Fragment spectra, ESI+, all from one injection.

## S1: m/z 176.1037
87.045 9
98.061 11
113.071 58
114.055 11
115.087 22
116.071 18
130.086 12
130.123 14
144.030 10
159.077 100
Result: Tentative: Citrulline (C6H13N3O3, [M+H]+), N=C(O)NCCCC(N)C(=O)O, or a close isomer. Observed at 20 s.
Peaks: 159.077 C6H11N2O3+ | 116.071 C5H10NO2+ | 115.087 C5H11N2O+ | 114.055 C5H8NO2+ | 113.071 C5H9N2O+

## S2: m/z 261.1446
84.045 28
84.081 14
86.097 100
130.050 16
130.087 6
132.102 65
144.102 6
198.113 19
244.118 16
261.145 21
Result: Level 3: C11H20N2O5 | [M+H]+ | gamma-Glutamylleucine or isomer | CC(C)CC(N=C(O)CCC(N)C(=O)O)C(=O)O. Observed at 22 s.
Peaks: 261.145 C11H21N2O5+ precursor | 244.118 C11H18NO5+ | 198.113 C10H16NO3+ | 132.102 C6H14NO2+ | 130.050 C5H8NO3+ | 86.097 C5H12N+ | 84.045 C4H6NO+

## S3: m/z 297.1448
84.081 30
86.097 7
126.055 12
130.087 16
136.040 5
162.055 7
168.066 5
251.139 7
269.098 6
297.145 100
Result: Ion C14H21N2O5+, likely [M+H]+ of C14H20N2O5; structure open. Likely class: Carboxylic acids and derivatives. Observed at 22 s.
Ranked candidates for C14H21N2O5 [M]+: CC(=O)NC(CCCC[n+]1cc(O)cc(CO)c1)C(=O)O 0.15 | CC(=O)NC(CCCC[n+]1ccc(CO)c(O)c1)C(=O)O 0.09 | none of these 0.76
Peaks: 297.145 C14H21N2O5+ precursor | 251.139 C13H19N2O3+ | 168.066 C8H10NO3+ | 162.055 C9H8NO2+ | 136.040 C7H6NO2+ | 130.087 C6H12NO2+ | 126.055 C6H8NO2+ | 86.097 C5H12N+ | 84.081 C5H10N+

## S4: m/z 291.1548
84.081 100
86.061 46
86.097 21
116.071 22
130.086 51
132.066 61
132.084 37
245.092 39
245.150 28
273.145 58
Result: Ion C12H23N2O6+, likely [M+H]+ of C12H22N2O6; structure open. Likely class: Carboxylic acids and derivatives. Observed at 24 s.
Ranked candidates for C12H22N2O6 [M+H]+: CC(C)CC(NC(=O)CNC(C(=O)O)C(C)O)C(=O)O (in silico) 0.12 | CCC(C)C(NC(=O)CNC(C(=O)O)C(C)O)C(=O)O (in silico) 0.10 | none of these 0.78
Peaks: 273.145 C12H21N2O5+ | 245.150 C11H21N2O4+ | 132.066 C5H10NO3+ | 130.086 C6H12NO2+ | 116.071 C5H10NO2+ | 86.097 C5H12N+ | 86.061 C4H8NO+ | 84.081 C5H10N+

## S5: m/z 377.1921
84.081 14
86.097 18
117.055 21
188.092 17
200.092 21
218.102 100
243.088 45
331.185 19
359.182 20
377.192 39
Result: Ion C16H29N2O8+, likely [M+H]+ of C16H28N2O8; structure open. Likely class: Carboxylic acids and derivatives. Observed at 24 s.
Peaks: 377.192 C16H29N2O8+ precursor | 359.182 C16H27N2O7+ | 243.088 C11H15O6+ | 218.102 C9H16NO5+ | 200.092 C9H14NO4+ | 188.092 C8H14NO4+ | 117.055 C5H9O3+ | 86.097 C5H12N+ | 84.081 C5H10N+

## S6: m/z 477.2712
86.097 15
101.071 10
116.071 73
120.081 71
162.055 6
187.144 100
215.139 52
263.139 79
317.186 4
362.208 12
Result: Ion C24H37N4O6+, likely [M+H]+ of C24H36N4O6; structure open. Likely class: Polypeptides. Observed at 25 s.
Ranked candidates for C24H36N4O6 [M+H]+: CCC(C)C(NC(=O)C(N)C(C)O)C(=O)NC(Cc1ccccc1)C(=O)N1CCCC1C(=O)O (in silico) 0.19 | CC(C)CC(NC(=O)C(N)C(C)O)C(=O)NC(Cc1ccccc1)C(=O)N1CCCC1C(=O)O (in silico) 0.03 | none of these 0.78
Peaks: 362.208 C19H28N3O4+ | 263.139 C14H19N2O3+ | 215.139 C10H19N2O3+ | 187.144 C9H19N2O2+ | 162.055 C9H8NO2+ | 120.081 C8H10N+ | 116.071 C5H10NO2+ | 101.071 C4H9N2O+ | 86.097 C5H12N+

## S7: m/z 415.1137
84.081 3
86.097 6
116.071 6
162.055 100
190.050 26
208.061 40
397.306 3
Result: Composition C20H19N2O8+; not identified further. Observed at 26 s.
Ranked candidates for C10H9NO4 [2M+H]+: 2-(6-hydroxy-2-oxo-1,3-dihydroindol-3-yl)acetic acid, O=C(O)CC1C(=O)Nc2cc(O)ccc21 0.29 | 2-(5-hydroxy-2-oxo-1,3-dihydroindol-3-yl)acetic acid, O=C(O)CC1C(=O)Nc2ccc(O)cc21 (in silico) 0.07 | 2-(7-hydroxy-2-oxo-1,3-dihydroindol-3-yl)acetic acid, O=C(O)CC1C(=O)Nc2c(O)cccc21 0.03 | 8-hydroxy-2-oxo-3,4-dihydro-1H-quinoline-4-carboxylic acid, O=C1CC(C(=O)O)c2cccc(O)c2N1 0.03 | none of these 0.58
Peaks: 208.061 C10H10NO4+ | 190.050 C10H8NO3+ | 162.055 C9H8NO2+ | 116.071 C5H10NO2+

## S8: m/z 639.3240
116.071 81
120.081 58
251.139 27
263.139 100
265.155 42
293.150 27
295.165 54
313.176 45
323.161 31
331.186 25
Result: Ion C30H47N4O11+, likely [M+H]+ of C30H46N4O11; structure open. Likely class: Carboxylic acids and derivatives. Observed at 26 s.
Ranked candidates for C30H46N4O11 [M+H]+: CC(C)CC(NC(=O)C(NCC(=O)C(O)C(O)C(O)CO)C(C)O)C(=O)NC(Cc1ccccc1)C(=O)N1CCCC1C(=O)O (in silico) 0.18 | none of these 0.82
Peaks: 331.186 C15H27N2O6+ | 323.161 C16H23N2O5+ | 313.176 C15H25N2O5+ | 295.165 C15H23N2O4+ | 293.150 C15H21N2O4+ | 265.155 C14H21N2O3+ | 263.139 C14H19N2O3+ | 251.139 C13H19N2O3+ | 120.081 C8H10N+ | 116.071 C5H10NO2+

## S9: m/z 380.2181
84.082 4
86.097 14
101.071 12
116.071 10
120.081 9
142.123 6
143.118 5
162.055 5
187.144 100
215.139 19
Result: Ion C19H30N3O5+, likely [M+H]+ of C19H29N3O5; structure open. Likely class: Polypeptides. Observed at 27 s.
Ranked candidates for C19H29N3O5 [M+H]+: Thr-Ile-Phe, CCC(C)C(NC(=O)C(N)C(C)O)C(=O)NC(Cc1ccccc1)C(=O)O 0.44 | Thr-Leu-Phe, CC(C)CC(NC(=O)C(N)C(C)O)C(=O)NC(Cc1ccccc1)C(=O)O 0.07 | none of these 0.49
Peaks: 215.139 C10H19N2O3+ | 187.144 C9H19N2O2+ | 162.055 C9H8NO2+ | 143.118 C7H15N2O+ | 142.123 C8H16NO+ | 120.081 C8H10N+ | 116.071 C5H10NO2+ | 101.071 C4H9N2O+ | 86.097 C5H12N+

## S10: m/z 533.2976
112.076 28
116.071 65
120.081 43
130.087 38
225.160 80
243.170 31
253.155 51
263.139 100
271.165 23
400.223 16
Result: Ion C27H41N4O7+, likely [M+H]+ of C27H40N4O7; structure open. Observed at 28 s.
Peaks: 400.223 C19H32N2O7+• | 271.165 C13H23N2O4+ | 263.139 C14H19N2O3+ | 253.155 C13H21N2O3+ | 243.170 C12H23N2O3+ | 225.160 C12H21N2O2+ | 130.087 C6H12NO2+ | 120.081 C8H10N+ | 116.071 C5H10NO2+ | 112.076 C6H10NO+

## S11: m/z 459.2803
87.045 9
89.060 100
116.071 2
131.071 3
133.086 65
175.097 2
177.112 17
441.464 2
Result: Composition C20H43O11+; not identified further. Observed at 206 s.
Peaks: 177.112 C8H17O4+ | 133.086 C6H13O3+ | 89.060 C4H9O2+ | 87.045 C4H7O2+

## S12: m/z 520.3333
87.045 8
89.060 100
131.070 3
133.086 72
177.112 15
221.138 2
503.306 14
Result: Putatively undecaethylene glycol (C22H46O12, [M+NH4]+): OCCOCCOCCOCCOCCOCCOCCOCCOCCOCCOCCO. Compound class: Organooxygen compounds. Observed at 211 s.
Peaks: 221.138 C10H21O5+ | 177.112 C8H17O4+ | 133.086 C6H13O3+ | 131.070 C6H11O3+ | 89.060 C4H9O2+ | 87.045 C4H7O2+

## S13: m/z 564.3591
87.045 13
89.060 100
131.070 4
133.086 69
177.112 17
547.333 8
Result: [M+NH4]+, C24H50O13, OCCOCCOCCOCCOCCOCCOCCOCCOCCOCCOCCOCCO, dodecaethylene glycol [level 2]. Observed at 215 s.
Peaks: 547.333 C24H51O13+ | 177.112 C8H17O4+ | 133.086 C6H13O3+ | 131.070 C6H11O3+ | 89.060 C4H9O2+ | 87.045 C4H7O2+

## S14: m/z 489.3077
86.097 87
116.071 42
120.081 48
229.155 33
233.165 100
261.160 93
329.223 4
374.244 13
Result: Ion C26H41N4O5+, likely [M+H]+ of C26H40N4O5; structure open. Likely class: Polypeptides. Observed at 226 s.
Ranked candidates for C26H40N4O5 [M+H]+: CCC(C)C(N)C(=O)NC(Cc1ccccc1)C(=O)NC(C(=O)N1CCCC1C(=O)O)C(C)CC (in silico) 0.09 | CCC(C)C(N)C(=O)NC(Cc1ccccc1)C(=O)NC(CC(C)C)C(=O)N1CCCC1C(=O)O (in silico) 0.03 | CCC(C)C(NC(=O)C(Cc1ccccc1)NC(=O)C(N)CC(C)C)C(=O)N1CCCC1C(=O)O (in silico) 0.03 | none of these 0.85
Peaks: 374.244 C21H32N3O3+ | 261.160 C15H21N2O2+ | 233.165 C14H21N2O+ | 229.155 C11H21N2O3+ | 120.081 C8H10N+ | 116.071 C5H10NO2+ | 86.097 C5H12N+

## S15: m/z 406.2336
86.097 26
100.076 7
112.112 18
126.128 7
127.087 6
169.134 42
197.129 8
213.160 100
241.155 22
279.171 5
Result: Ion C21H32N3O5+, likely [M+H]+ of C21H31N3O5; structure open. Observed at 229 s.
Peaks: 279.171 C15H23N2O3+ | 241.155 C12H21N2O3+ | 213.160 C11H21N2O2+ | 197.129 C10H17N2O2+ | 169.134 C9H17N2O+ | 127.087 C6H11N2O+ | 126.128 C8H16N+ | 112.112 C7H14N+ | 100.076 C5H10NO+ | 86.097 C5H12N+

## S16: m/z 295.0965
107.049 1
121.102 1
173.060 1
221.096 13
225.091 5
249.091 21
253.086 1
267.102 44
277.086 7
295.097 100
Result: Composition C18H15O4+; not identified further. Observed at 237 s.
Peaks: 295.097 C18H15O4+ precursor | 277.086 C18H13O3+ | 267.102 C17H15O3+ | 249.091 C17H13O2+ | 225.091 C15H13O2+ | 221.096 C16H13O+

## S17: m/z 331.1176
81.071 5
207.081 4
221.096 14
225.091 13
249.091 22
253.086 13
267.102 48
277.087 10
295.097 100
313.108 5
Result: Ion C18H19O6+, likely [M+H]+ of C18H18O6; structure open. Observed at 237 s.
Ranked candidates for C18H18O6 [M+H]+: O=C(O)CCc1ccc(O)c(-c2cc(CCC(=O)O)ccc2O)c1 0.26 | O=C(O)CCc1ccc(Oc2cc(CCC(=O)O)ccc2O)cc1 0.08 | none of these 0.66
Peaks: 313.108 C18H17O5+ | 295.097 C18H15O4+ | 277.087 C18H13O3+ | 267.102 C17H15O3+ | 253.086 C16H13O3+ | 249.091 C17H13O2+ | 225.091 C15H13O2+ | 221.096 C16H13O+ | 207.081 C15H11O+ | 81.071 C6H9+

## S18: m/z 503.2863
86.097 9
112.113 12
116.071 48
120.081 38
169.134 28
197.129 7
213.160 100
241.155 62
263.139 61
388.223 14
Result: Composition C26H39N4O6+; not identified further. Observed at 239 s.
Peaks: 388.223 C21H30N3O4+ | 263.139 C14H19N2O3+ | 241.155 C12H21N2O3+ | 213.160 C11H21N2O2+ | 197.129 C10H17N2O2+ | 169.134 C9H17N2O+ | 120.081 C8H10N+ | 116.071 C5H10NO2+ | 112.113 C7H14N+ | 86.097 C5H12N+

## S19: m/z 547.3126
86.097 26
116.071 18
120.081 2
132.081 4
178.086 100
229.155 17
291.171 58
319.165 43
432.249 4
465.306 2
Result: Ion C28H43N4O7+, likely [M+H]+ of C28H42N4O7; structure open. Observed at 240 s.
Peaks: 319.165 C17H23N2O4+ | 291.171 C16H23N2O3+ | 229.155 C11H21N2O3+ | 178.086 C10H12NO2+ | 116.071 C5H10NO2+ | 86.097 C5H12N+

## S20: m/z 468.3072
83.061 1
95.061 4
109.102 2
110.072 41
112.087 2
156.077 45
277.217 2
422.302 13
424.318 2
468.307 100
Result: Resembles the [M+H]+ spectrum of *NC(Cc1cnc[nH]1)C(=O)O with * = one 13:1 alkyl chain (m/z 336.2646); the precursor differs by +C5H8O4. 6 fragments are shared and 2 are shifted. Likely C24H41N3O6, observed as [M+H]+. The formula is firmer than the structure. Observed at 241 s.
Peaks: 468.307 C24H42N3O6+ precursor | 424.318 C23H42N3O4+ | 422.302 C23H40N3O4+ | 156.077 C6H10N3O2+ | 112.087 C5H10N3+ | 110.072 C5H8N3+ | 95.061 C5H7N2+ | 83.061 C4H7N2+

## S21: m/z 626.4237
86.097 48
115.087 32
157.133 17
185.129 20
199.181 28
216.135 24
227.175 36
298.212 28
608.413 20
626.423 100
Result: Ion C30H56N7O7+, likely [M+H]+ of C30H55N7O7; structure open. Likely class: Carboxylic acids and derivatives. Observed at 241 s.
Peaks: 626.423 C30H56N7O7+ precursor | 608.413 C30H54N7O6+ | 298.212 C13H26N6O2+• | 227.175 C12H23N2O2+ | 216.135 C9H18N3O3+ | 199.181 C11H23N2O+ | 185.129 C9H17N2O2+ | 157.133 C8H17N2O+ | 115.087 C5H11N2O+ | 86.097 C5H12N+

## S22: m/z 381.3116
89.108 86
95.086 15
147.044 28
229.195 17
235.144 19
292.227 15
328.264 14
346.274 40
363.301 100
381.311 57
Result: Composition C22H41N2O3+; not identified further. Observed at 251 s.
Ranked candidates for C22H40N2O3 [M+H]+: CCCCCC(O)C=CC1CCC(=O)C1CCCCC(=O)NCCCCN (in silico) 0.17 | none of these 0.83
Peaks: 381.311 C22H41N2O3+ precursor | 363.301 C22H39N2O2+ | 346.274 C22H36NO2+ | 328.264 C22H34NO+ | 147.044 C9H7O2+ | 95.086 C7H11+ | 89.108 C4H13N2+

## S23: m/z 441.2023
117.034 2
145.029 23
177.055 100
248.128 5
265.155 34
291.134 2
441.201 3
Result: C24H28N2O6, seen as [M+H]+. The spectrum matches Diferuloyl putrescine, COc1cc(C=CC(=O)NCCCCNC(=O)C=Cc2ccc(O)c(OC)c2)ccc1O (MSI level 2). Isomers are not excluded. Observed at 256 s.
Peaks: 441.201 C24H29N2O6+ precursor | 291.134 C15H19N2O4+ | 265.155 C14H21N2O3+ | 248.128 C14H18NO3+ | 177.055 C10H9O3+ feruloyl acylium | 145.029 C9H5O2+ | 117.034 C8H5O+

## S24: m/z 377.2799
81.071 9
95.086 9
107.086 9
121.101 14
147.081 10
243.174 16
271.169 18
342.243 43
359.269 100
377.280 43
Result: Ion C22H37N2O3+, likely [M+H]+ of C22H36N2O3; structure open. Observed at 258 s.
Peaks: 377.280 C22H37N2O3+ precursor | 359.269 C22H35N2O2+ | 342.243 C22H32NO2+ | 243.174 C17H23O+ | 147.081 C10H11O+ | 107.086 C8H11+ | 95.086 C7H11+ | 81.071 C6H9+

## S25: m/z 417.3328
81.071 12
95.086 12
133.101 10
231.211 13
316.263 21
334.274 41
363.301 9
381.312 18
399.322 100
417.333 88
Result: Ion C22H45N2O5+; neutral C22H44N2O5, RDBE 2; structure open. Observed at 259 s.
Peaks: 417.333 C22H45N2O5+ precursor | 399.322 C22H43N2O4+ | 381.312 C22H41N2O3+ | 363.301 C22H39N2O2+ | 334.274 C21H36NO2+ | 133.101 C10H13+ | 95.086 C7H11+ | 81.071 C6H9+

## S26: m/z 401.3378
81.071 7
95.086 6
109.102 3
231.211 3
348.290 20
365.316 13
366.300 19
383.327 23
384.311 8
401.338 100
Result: Ion C22H45N2O4+, likely [M+H]+ of C22H44N2O4; structure open. Observed at 261 s.
Peaks: 401.338 C22H45N2O4+ precursor | 384.311 C22H42NO4+ | 383.327 C22H43N2O3+ | 366.300 C22H40NO3+ | 365.316 C22H41N2O2+ | 348.290 C22H38NO2+ | 109.102 C8H13+ | 95.086 C7H11+ | 81.071 C6H9+

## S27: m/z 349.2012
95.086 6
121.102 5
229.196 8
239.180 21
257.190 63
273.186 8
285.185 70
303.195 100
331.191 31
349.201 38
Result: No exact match. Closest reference: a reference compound, CC1C(=O)OC2C1CCC1(C)C(=O)C(=O)C(O)C(C)C21 ([M+H]+ 281.1384), shifted by +68.0626 (+C5H8). 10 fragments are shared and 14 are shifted. That gives C20H28O5 ([M+H]+). The link is tentative. Observed at 262 s.
Peaks: 349.201 C20H29O5+ precursor | 331.191 C20H27O4+ | 303.195 C19H27O3+ | 285.185 C19H25O2+ | 257.190 C18H25O+ | 239.180 C18H23+ | 229.196 C17H25+

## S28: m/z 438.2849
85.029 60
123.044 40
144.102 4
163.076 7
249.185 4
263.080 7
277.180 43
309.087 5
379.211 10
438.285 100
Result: CAR 17:4;O2, C24H39NO6, [M+H]+; acylcarnitine by its class-specific fragments. Only the carbons, unsaturation and extra oxygens of the chain are known. Observed at 266 s.
Peaks: 438.285 C24H40NO6+ precursor | 277.180 C17H25O3+ | 249.185 C16H25O2+ | 163.076 C10H11O2+ | 144.102 C7H14NO2+ | 123.044 C7H7O2+ | 85.029 C4H5O2+

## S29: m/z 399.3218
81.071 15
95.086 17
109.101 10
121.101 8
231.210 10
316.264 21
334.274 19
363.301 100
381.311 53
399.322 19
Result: Ion C22H43N2O4+, likely [M+H]+ of C22H42N2O4; structure open. Observed at 270 s.
Peaks: 399.322 C22H43N2O4+ precursor | 381.311 C22H41N2O3+ | 363.301 C22H39N2O2+ | 334.274 C21H36NO2+ | 316.264 C21H34NO+ | 109.101 C8H13+ | 95.086 C7H11+ | 81.071 C6H9+

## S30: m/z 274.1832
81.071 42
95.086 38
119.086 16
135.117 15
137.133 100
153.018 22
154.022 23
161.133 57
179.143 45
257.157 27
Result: Composition C14H28NO2S+; not identified further. Observed at 270 s.
Peaks: 257.157 C14H25O2S+ | 179.143 C12H19O+ | 161.133 C12H17+ | 137.133 C10H17+ | 135.117 C10H15+ | 119.086 C9H11+ | 95.086 C7H11+ | 81.071 C6H9+

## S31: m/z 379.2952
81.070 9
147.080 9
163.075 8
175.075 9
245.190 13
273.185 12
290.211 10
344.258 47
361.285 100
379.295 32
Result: Ion C22H39N2O3+, likely [M+H]+ of C22H38N2O3; structure open. Observed at 271 s.
Peaks: 379.295 C22H39N2O3+ precursor | 361.285 C22H37N2O2+ | 344.258 C22H34NO2+ | 290.211 C18H28NO2+ | 245.190 C17H25O+ | 175.075 C11H11O2+ | 163.075 C10H11O2+ | 147.080 C10H11O+ | 81.070 C6H9+

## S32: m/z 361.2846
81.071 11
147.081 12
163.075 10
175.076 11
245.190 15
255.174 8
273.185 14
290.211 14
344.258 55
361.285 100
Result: Composition C22H37N2O2+; not identified further. Observed at 272 s.
Peaks: 361.285 C22H37N2O2+ precursor | 344.258 C22H34NO2+ | 290.211 C18H28NO2+ | 273.185 C18H25O2+ | 245.190 C17H25O+ | 175.076 C11H11O2+ | 163.075 C10H11O2+ | 147.081 C10H11O+ | 81.071 C6H9+

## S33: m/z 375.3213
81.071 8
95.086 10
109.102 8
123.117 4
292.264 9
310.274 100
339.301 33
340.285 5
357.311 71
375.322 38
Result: Ion C20H43N2O4+, likely [M+H]+ of C20H42N2O4; structure open. Observed at 272 s.
Peaks: 375.322 C20H43N2O4+ precursor | 357.311 C20H41N2O3+ | 340.285 C20H38NO3+ | 339.301 C20H39N2O2+ | 310.274 C19H36NO2+ | 292.264 C19H34NO+ | 123.117 C9H15+ | 109.102 C8H13+ | 95.086 C7H11+ | 81.071 C6H9+

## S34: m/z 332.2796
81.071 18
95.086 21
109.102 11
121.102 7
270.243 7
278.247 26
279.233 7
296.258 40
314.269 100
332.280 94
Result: Ion C18H38NO4+, likely [M+H]+ of C18H37NO4; structure open. Observed at 272 s.
Peaks: 332.280 C18H38NO4+ precursor | 314.269 C18H36NO3+ | 296.258 C18H34NO2+ | 279.233 C18H31O2+ | 270.243 C16H32NO2+ | 109.102 C8H13+ | 95.086 C7H11+ | 81.071 C6H9+

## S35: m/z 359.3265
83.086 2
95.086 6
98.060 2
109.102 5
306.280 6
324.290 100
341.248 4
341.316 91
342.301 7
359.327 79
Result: Ion C20H43N2O3+, likely [M+H]+ of C20H42N2O3; structure open. Observed at 275 s.
Ranked candidates for C20H42N2O3 [M+H]+: NCCCCNC(=O)CCCCCCCCC(O)CCCCCCO (in silico) 0.08 | NCCCCNC(=O)CCCCCCCC(O)CCCCCCCO (in silico) 0.07 | none of these 0.85
Peaks: 359.327 C20H43N2O3+ precursor | 342.301 C20H40NO3+ | 341.316 C20H41N2O2+ | 324.290 C20H38NO2+ | 306.280 C20H36NO+ | 109.102 C8H13+ | 95.086 C7H11+

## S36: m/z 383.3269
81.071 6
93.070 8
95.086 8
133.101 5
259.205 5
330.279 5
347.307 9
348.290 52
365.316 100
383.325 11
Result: Ion C22H43N2O3+, likely [M+H]+ of C22H42N2O3; structure open. Observed at 278 s.
Peaks: 383.325 C22H43N2O3+ precursor | 365.316 C22H41N2O2+ | 348.290 C22H38NO2+ | 347.307 C22H39N2O+ | 133.101 C10H13+ | 95.086 C7H11+ | 93.070 C7H9+ | 81.071 C6H9+

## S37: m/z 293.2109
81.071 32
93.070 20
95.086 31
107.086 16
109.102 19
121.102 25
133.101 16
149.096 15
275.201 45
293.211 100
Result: Composition C18H29O3+; not identified further. Likely class: Fatty Acyls. Observed at 279 s.
Peaks: 293.211 C18H29O3+ precursor | 275.201 C18H27O2+ | 149.096 C10H13O+ | 133.101 C10H13+ | 109.102 C8H13+ | 107.086 C8H11+ | 95.086 C7H11+ | 93.070 C7H9+ | 81.071 C6H9+

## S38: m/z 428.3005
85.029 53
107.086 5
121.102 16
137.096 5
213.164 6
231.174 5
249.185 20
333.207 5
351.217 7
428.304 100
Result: [M+H]+ of CAR 16:2;O2, C23H41NO6 (rule-based lipid annotation). Observed at 280 s.
Peaks: 428.304 C23H42NO6+ precursor | 351.217 C20H31O5+ | 333.207 C20H29O4+ | 249.185 C16H25O2+ | 213.164 C16H21+ | 137.096 C9H13O+ | 107.086 C8H11+ | 85.029 C4H5O2+

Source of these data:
Organism: Mus musculus
MS platform: Q Exactive
Sample metadata: health: healthy; method: C18 reverse phase, ESI positive, Q Exactive, microflow; treatment: iron-supplemented diet (0.6% Fe); time: day 0; extract: methanol-water (4:1); material: feces
Dataset: 09182020 Mouse diet study microflow
